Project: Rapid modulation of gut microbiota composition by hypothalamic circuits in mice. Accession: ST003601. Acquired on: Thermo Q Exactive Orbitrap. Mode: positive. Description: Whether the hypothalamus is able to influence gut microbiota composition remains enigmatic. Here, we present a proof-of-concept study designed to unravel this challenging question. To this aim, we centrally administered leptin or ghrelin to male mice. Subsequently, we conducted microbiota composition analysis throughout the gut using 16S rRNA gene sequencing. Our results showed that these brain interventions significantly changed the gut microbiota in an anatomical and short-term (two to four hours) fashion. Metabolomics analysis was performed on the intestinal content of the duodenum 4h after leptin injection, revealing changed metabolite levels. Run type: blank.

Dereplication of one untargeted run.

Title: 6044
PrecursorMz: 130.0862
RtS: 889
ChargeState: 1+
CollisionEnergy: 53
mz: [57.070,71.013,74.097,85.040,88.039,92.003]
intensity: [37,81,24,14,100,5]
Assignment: Ion C6H12NO2+, likely [M+H]+ of C6H11NO2; structure open.
Possible structures for C6H11NO2 [M+H]+ (probability): CC(C)NC(=O)C=CO (in silico), p=9%; 3-propoxyprop-2-enamide, CCCOC=CC(N)=O, p=3%; 3-hydroxy-N-propylprop-2-enamide, CCCNC(=O)C=CO, p=3%; not listed, p=85%
Peak assignments: 57.070: C4H9+; 71.013: C3H3O2+; 74.097: C4H12N+; 88.039: C3H6NO2+

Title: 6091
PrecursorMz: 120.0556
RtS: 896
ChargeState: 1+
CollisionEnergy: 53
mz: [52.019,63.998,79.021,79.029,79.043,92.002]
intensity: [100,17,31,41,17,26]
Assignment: The ion is C6H6N3+.
Peak assignments: 52.019: C3H2N+; 79.029: C4H3N2+; 79.043: C5H5N+•

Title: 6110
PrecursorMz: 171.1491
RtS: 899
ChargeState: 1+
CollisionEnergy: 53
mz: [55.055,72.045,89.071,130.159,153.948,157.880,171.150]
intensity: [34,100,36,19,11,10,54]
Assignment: Ion C9H19N2O+, likely [M+H]+ of C9H18N2O; structure open.
Possible structures for C9H18N2O [M+H]+ (probability): 3-Cyclohexyl-1,1-dimethylurea, CN(C)C(=O)NC1CCCCC1, p=26%; not listed, p=74%
Peak assignments: 55.055: C4H7+; 72.045: C3H6NO+; 89.071: C3H9N2O+; 171.150: C9H19N2O+ (precursor)

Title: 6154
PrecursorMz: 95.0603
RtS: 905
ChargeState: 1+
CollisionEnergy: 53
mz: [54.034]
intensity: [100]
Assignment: The ion is C5H7N2+.
Peak assignments: 54.034: C3H4N+

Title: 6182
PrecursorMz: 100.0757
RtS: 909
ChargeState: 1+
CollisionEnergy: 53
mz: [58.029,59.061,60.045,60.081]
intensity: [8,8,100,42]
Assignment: The ion is C5H10NO+.
Peak assignments: 58.029: C2H4NO+; 60.045: C2H6NO+

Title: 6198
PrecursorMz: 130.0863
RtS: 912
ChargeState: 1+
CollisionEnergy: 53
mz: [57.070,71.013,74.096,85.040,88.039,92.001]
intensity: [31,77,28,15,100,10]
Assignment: Ion C6H12NO2+, likely [M+H]+ of C6H11NO2; structure open.
Possible structures for C6H11NO2 [M+H]+ (probability): CC(C)NC(=O)C=CO (in silico), p=9%; 3-propoxyprop-2-enamide, CCCOC=CC(N)=O, p=3%; 3-hydroxy-N-propylprop-2-enamide, CCCNC(=O)C=CO, p=3%; not listed, p=85%
Peak assignments: 57.070: C4H9+; 71.013: C3H3O2+; 74.096: C4H12N+; 88.039: C3H6NO2+

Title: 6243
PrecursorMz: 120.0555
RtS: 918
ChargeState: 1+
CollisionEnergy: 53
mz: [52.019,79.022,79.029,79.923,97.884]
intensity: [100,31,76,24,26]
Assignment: The ion is C6H6N3+.
Peak assignments: 52.019: C3H2N+; 79.029: C4H3N2+

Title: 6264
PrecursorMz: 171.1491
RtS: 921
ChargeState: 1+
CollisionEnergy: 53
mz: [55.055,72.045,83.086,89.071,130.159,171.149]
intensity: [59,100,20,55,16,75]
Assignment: Ion C9H19N2O+, likely [M+H]+ of C9H18N2O; structure open.
Possible structures for C9H18N2O [M+H]+ (probability): 3-Cyclohexyl-1,1-dimethylurea, CN(C)C(=O)NC1CCCCC1, p=26%; not listed, p=74%
Peak assignments: 55.055: C4H7+; 72.045: C3H6NO+; 83.086: C6H11+; 89.071: C3H9N2O+; 171.149: C9H19N2O+ (precursor)

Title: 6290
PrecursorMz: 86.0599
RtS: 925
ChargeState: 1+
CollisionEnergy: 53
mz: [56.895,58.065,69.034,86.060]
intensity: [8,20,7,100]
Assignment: The ion is C4H8NO+.
Possible structures for C4H7NO [M+H]+ (probability): 3-ethylaziridin-2-one, CCC1NC1=O, p=26%; Methacrylamide, C=C(C)C(N)=O, p=11%; 3,3-dimethylaziridin-2-one, CC1(C)NC1=O, p=8%; 3-aminobut-3-en-2-one, C=C(N)C(C)=O, p=6%; not listed, p=49%
Peak assignments: 58.065: C3H8N+; 69.034: C4H5O+; 86.060: C4H8NO+ (precursor)

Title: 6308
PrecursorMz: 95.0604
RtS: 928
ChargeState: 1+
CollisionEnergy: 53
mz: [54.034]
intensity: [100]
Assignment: The ion is C5H7N2+.
Peak assignments: 54.034: C3H4N+

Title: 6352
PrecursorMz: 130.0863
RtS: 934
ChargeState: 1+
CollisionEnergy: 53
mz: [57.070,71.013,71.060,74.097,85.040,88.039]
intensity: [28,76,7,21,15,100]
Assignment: Ion C6H12NO2+, likely [M+H]+ of C6H11NO2; structure open.
Possible structures for C6H11NO2 [M+H]+ (probability): CC(C)NC(=O)C=CO (in silico), p=9%; 3-propoxyprop-2-enamide, CCCOC=CC(N)=O, p=3%; 3-hydroxy-N-propylprop-2-enamide, CCCNC(=O)C=CO, p=3%; not listed, p=85%
Peak assignments: 57.070: C4H9+; 71.013: C3H3O2+; 74.097: C4H12N+; 88.039: C3H6NO2+

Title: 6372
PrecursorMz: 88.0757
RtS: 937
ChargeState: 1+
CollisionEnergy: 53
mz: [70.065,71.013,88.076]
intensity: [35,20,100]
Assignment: Ion C4H10NO+, likely [M+H]+ of C4H9NO; structure open.
Possible structures for C4H9NO [M+H]+ (probability): 2-(1-Aziridinyl)ethanol, OCCN1CC1, p=15%; pyrrolidin-3-ol, OC1CCNC1, p=6%; Morpholine, C1COCCN1, p=6%; 3-aminobutan-2-one, CC(=O)C(C)N, p=4%; not listed, p=69%
Peak assignments: 70.065: C4H8N+; 88.076: C4H10NO+ (precursor)

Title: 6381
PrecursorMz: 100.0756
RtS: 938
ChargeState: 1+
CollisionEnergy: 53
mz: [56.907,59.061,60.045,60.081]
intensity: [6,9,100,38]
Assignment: The ion is C5H10NO+.
Peak assignments: 60.045: C2H6NO+

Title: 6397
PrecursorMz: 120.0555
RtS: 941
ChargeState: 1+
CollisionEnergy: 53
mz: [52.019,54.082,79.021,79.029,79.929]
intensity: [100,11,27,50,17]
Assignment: The ion is C6H6N3+.
Peak assignments: 52.019: C3H2N+; 79.029: C4H3N2+

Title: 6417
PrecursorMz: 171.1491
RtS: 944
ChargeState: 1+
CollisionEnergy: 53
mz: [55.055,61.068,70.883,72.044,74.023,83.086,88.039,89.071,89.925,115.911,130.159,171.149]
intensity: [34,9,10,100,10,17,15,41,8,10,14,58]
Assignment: Ion C9H19N2O+, likely [M+H]+ of C9H18N2O; structure open.
Possible structures for C9H18N2O [M+H]+ (probability): 3-Cyclohexyl-1,1-dimethylurea, CN(C)C(=O)NC1CCCCC1, p=25%; not listed, p=75%
Peak assignments: 55.055: C4H7+; 72.044: C3H6NO+; 83.086: C6H11+; 89.071: C3H9N2O+; 171.149: C9H19N2O+ (precursor)

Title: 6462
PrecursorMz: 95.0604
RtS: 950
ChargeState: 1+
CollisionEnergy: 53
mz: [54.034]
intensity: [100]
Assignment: The ion is C5H7N2+.
Peak assignments: 54.034: C3H4N+

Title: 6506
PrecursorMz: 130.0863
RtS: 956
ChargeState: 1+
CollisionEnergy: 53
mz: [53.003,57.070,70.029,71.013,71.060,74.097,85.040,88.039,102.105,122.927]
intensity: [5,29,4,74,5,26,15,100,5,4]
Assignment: Ion C6H12NO2+, likely [M+H]+ of C6H11NO2; structure open.
Possible structures for C6H11NO2 [M+H]+ (probability): CC(C)NC(=O)C=CO (in silico), p=9%; 3-propoxyprop-2-enamide, CCCOC=CC(N)=O, p=3%; 3-hydroxy-N-propylprop-2-enamide, CCCNC(=O)C=CO, p=3%; not listed, p=85%
Peak assignments: 53.003: C3HO+; 57.070: C4H9+; 70.029: C3H4NO+; 71.013: C3H3O2+; 74.097: C4H12N+; 88.039: C3H6NO2+

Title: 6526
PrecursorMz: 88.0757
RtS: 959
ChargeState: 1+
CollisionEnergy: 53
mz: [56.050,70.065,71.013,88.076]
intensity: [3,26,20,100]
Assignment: Ion C4H10NO+, likely [M+H]+ of C4H9NO; structure open.
Possible structures for C4H9NO [M+H]+ (probability): 2-(1-Aziridinyl)ethanol, OCCN1CC1, p=29%; Morpholine, C1COCCN1, p=9%; N-butan-2-ylidenehydroxylamine, CCC(C)=NO, p=8%; butanal oxime, CCCC=NO, p=8%; not listed, p=46%
Peak assignments: 56.050: C3H6N+; 70.065: C4H8N+; 88.076: C4H10NO+ (precursor)

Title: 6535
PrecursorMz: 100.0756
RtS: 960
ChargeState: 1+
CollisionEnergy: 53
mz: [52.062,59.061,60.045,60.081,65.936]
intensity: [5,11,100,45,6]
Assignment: The ion is C5H10NO+.
Peak assignments: 60.045: C2H6NO+

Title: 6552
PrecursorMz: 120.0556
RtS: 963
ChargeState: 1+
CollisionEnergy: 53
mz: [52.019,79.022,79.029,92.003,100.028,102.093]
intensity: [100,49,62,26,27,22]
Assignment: The ion is C6H6N3+.
Peak assignments: 52.019: C3H2N+; 79.029: C4H3N2+

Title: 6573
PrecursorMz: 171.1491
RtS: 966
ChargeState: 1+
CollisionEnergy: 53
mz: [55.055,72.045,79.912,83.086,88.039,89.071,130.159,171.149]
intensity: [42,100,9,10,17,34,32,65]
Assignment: Ion C9H19N2O+, likely [M+H]+ of C9H18N2O; structure open.
Possible structures for C9H18N2O [M+H]+ (probability): 3-Cyclohexyl-1,1-dimethylurea, CN(C)C(=O)NC1CCCCC1, p=44%; not listed, p=56%
Peak assignments: 55.055: C4H7+; 72.045: C3H6NO+; 83.086: C6H11+; 89.071: C3H9N2O+; 171.149: C9H19N2O+ (precursor)

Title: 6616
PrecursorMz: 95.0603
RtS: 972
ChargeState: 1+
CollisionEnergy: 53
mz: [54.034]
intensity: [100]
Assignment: The ion is C5H7N2+.
Peak assignments: 54.034: C3H4N+

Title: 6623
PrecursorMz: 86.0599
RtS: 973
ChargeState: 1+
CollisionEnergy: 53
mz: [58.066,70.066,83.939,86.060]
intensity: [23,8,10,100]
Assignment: The ion is C4H8NO+.
Possible structures for C4H7NO [M+H]+ (probability): 2-(methylamino)cyclopropan-1-one, CNC1CC1=O, p=18%; 1,3-dimethylaziridin-2-one, CC1C(=O)N1C, p=15%; 2-methyl-2H-oxet-3-amine, CC1OC=C1N, p=6%; not listed, p=61%
Peak assignments: 58.066: C3H8N+; 86.060: C4H8NO+ (precursor)

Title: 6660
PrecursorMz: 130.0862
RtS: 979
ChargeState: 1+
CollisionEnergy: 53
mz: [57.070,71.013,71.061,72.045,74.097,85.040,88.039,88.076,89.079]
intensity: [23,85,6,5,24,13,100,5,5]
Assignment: Ion C6H12NO2+, likely [M+H]+ of C6H11NO2; structure open.
Possible structures for C6H11NO2 [M+H]+ (probability): CC(C)NC(=O)C=CO (in silico), p=9%; 3-propoxyprop-2-enamide, CCCOC=CC(N)=O, p=3%; 3-hydroxy-N-propylprop-2-enamide, CCCNC(=O)C=CO, p=3%; not listed, p=85%
Peak assignments: 57.070: C4H9+; 71.013: C3H3O2+; 72.045: C3H6NO+; 74.097: C4H12N+; 88.039: C3H6NO2+; 88.076: C4H10NO+

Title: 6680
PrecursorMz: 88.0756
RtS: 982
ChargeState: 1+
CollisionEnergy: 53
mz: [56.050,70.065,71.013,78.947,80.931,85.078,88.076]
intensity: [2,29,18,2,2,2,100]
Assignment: Ion C4H10NO+, likely [M+H]+ of C4H9NO; structure open.
Possible structures for C4H9NO [M+H]+ (probability): 2-(1-Aziridinyl)ethanol, OCCN1CC1, p=29%; Morpholine, C1COCCN1, p=9%; N-butan-2-ylidenehydroxylamine, CCC(C)=NO, p=8%; butanal oxime, CCCC=NO, p=8%; not listed, p=46%
Peak assignments: 56.050: C3H6N+; 70.065: C4H8N+; 88.076: C4H10NO+ (precursor)
